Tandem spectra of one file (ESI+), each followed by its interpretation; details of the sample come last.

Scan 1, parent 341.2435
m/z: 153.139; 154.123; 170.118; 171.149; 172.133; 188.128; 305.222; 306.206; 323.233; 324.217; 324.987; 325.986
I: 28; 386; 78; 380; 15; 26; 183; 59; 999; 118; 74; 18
ann: -; C9H16NO+; C9H16NO2+; C9H19N2O+; -; -; C18H29N2O2+ (loss of 2 H2O); C18H28NO3+ (loss of H2O + NH3); C18H31N2O3+ (loss of H2O); C18H30NO4+ (loss of NH3); -; -
ID: Likely formula C18H32N2O4 ([M+H]+, ion C18H33N2O4+). Estimated probability 0.93. Eluted at 4.9 min.

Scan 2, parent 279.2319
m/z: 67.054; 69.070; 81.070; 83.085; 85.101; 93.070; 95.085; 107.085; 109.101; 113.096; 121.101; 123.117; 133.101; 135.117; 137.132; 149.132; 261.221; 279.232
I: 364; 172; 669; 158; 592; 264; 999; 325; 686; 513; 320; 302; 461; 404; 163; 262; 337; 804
ann: C5H7+; C5H9+; C6H9+; C6H11+; C6H13+; C7H9+; C7H11+; C8H11+; C8H13+; C7H13O+; C9H13+; C9H15+; C10H13+; C10H15+; C10H17+; C11H17+; C18H29O+ (loss of H2O); C18H31O2+ precursor
ID: Ion formula C18H31O2+; adduct and structure open. Estimated probability 1.00. Eluted at 6.6 min.

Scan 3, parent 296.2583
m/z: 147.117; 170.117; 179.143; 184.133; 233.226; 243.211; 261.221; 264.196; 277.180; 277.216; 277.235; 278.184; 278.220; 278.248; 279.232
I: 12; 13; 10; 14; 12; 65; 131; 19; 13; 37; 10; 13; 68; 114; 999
ann: -; -; -; -; -; C18H27+ (loss of 2 H2O + NH3); C18H29O+ (loss of H2O + NH3); -; -; -; -; -; -; C18H32NO+ (loss of H2O); C18H31O2+ (loss of NH3)
ID: Ion formula C18H34NO2+; adduct and structure open. Estimated probability 0.99. Eluted at 6.5 min.

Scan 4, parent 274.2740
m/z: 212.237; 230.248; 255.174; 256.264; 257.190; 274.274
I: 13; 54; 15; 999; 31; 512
ann: -; C14H32NO+ (loss of C2H4O); -; C16H34NO+ (loss of H2O); -; C16H36NO2+ precursor
ID: Likely formula C16H35NO2 ([M+H]+, ion C16H36NO2+). Estimated probability 0.80. Eluted at 6.0 min.

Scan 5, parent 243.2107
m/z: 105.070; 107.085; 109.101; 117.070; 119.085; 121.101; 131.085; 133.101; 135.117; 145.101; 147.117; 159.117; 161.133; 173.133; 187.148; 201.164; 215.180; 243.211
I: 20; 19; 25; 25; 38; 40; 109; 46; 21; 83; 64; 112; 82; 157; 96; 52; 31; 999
ann: C8H9+; C8H11+; C8H13+; C9H9+; C9H11+; C9H13+; C10H11+; C10H13+; C10H15+; C11H13+ (loss of C7H14); C11H15+ (loss of C7H12); C12H15+ (loss of C6H12); C12H17+ (loss of C6H10); C13H17+ (loss of C5H10); C14H19+ (loss of C4H8); C15H21+ (loss of C3H6); C16H23+ (loss of C2H4); C18H27+ precursor
ID: Ion formula C18H27+; adduct and structure open. Estimated probability 1.00. Eluted at 6.6 min.
Candidates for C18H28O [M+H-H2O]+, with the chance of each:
CCC=CCC=CCC=CC=CC(O)CC=CCC (in silico), p=0.04
CCC=CCC=CC=CC(O)CC=CCC=CCC (in silico), p=0.03
CCC=CCC=CCC=CCC=CC=CC(O)CC (in silico), p=0.03
something else, p=0.90

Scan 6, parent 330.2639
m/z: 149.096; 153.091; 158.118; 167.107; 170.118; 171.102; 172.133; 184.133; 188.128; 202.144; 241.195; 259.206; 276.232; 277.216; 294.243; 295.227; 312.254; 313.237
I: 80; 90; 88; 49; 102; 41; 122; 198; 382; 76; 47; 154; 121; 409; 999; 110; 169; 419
ann: C10H13O+; C9H13O2+; C8H16NO2+; C10H15O2+; C9H16NO2+; C9H15O3+; C9H18NO2+; C10H18NO2+; C9H18NO3+; C10H20NO3+; C18H25+ (loss of H11NO4); C18H27O+ (loss of H9NO3); C18H30NO+ (loss of 3 H2O); C18H29O2+ (loss of 2 H2O + NH3); C18H32NO2+ (loss of 2 H2O); C18H31O3+ (loss of H2O + NH3); C18H34NO3+ (loss of H2O); C18H33O4+ (loss of NH3)
ID: Ion formula C18H36NO4+; adduct and structure open. Estimated probability 0.99. Eluted at 6.6 min.

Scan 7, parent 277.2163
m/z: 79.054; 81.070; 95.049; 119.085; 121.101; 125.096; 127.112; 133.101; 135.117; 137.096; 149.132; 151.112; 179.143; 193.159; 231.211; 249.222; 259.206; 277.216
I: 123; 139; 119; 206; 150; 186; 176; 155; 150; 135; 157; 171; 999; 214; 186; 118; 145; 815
ann: C6H7+; C6H9+; C6H7O+; C9H11+; C9H13+; C8H13O+; C8H15O+; C10H13+; C10H15+; C9H13O+; C11H17+; C10H15O+; C12H19O+ (loss of C6H10O); C13H21O+ (loss of C5H8O); C17H27+ (loss of CH2O2); -; C18H27O+ (loss of H2O); C18H29O2+ precursor
ID: Ion formula C18H29O2+; adduct and structure open. Estimated probability 1.00. May be an in-source fragment of scan 6. Eluted at 6.7 min.

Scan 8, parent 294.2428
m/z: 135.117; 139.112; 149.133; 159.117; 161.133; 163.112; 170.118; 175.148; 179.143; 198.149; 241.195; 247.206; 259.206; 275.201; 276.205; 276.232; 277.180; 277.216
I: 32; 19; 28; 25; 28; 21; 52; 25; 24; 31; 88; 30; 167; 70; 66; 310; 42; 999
ann: -; -; -; -; -; -; C9H16NO2+; -; -; -; C18H25+ (loss of 2 H2O + NH3); -; C18H27O+ (loss of H2O + NH3); -; -; C18H30NO+ (loss of H2O); -; C18H29O2+ (loss of NH3)
ID: Ion formula C18H32NO2+; adduct and structure open. Estimated probability 1.00. Eluted at 6.3 min.

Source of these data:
Organism or sample type: Cyanobacteria
Mass spectrometer: LTQ Orbitrap Elite
Study design: High-resolution MS2 and MS3 fragmentation experiments on the cyanobacterial natural product toronamide, acquired in targeted and data-dependent modes with HCD and CID. The runs compare acquisition methods rather than biological conditions.
Preparation in this study: LTQ Orbitrap Elite, high-resolution Orbitrap readout; targeted and DDA MS2 and MS3 with HCD and CID fragmentation.
Sample: run type: standard; material: toronamide; method: DDA MS3
Title: Toronamide high-resolution MS2 and MS3
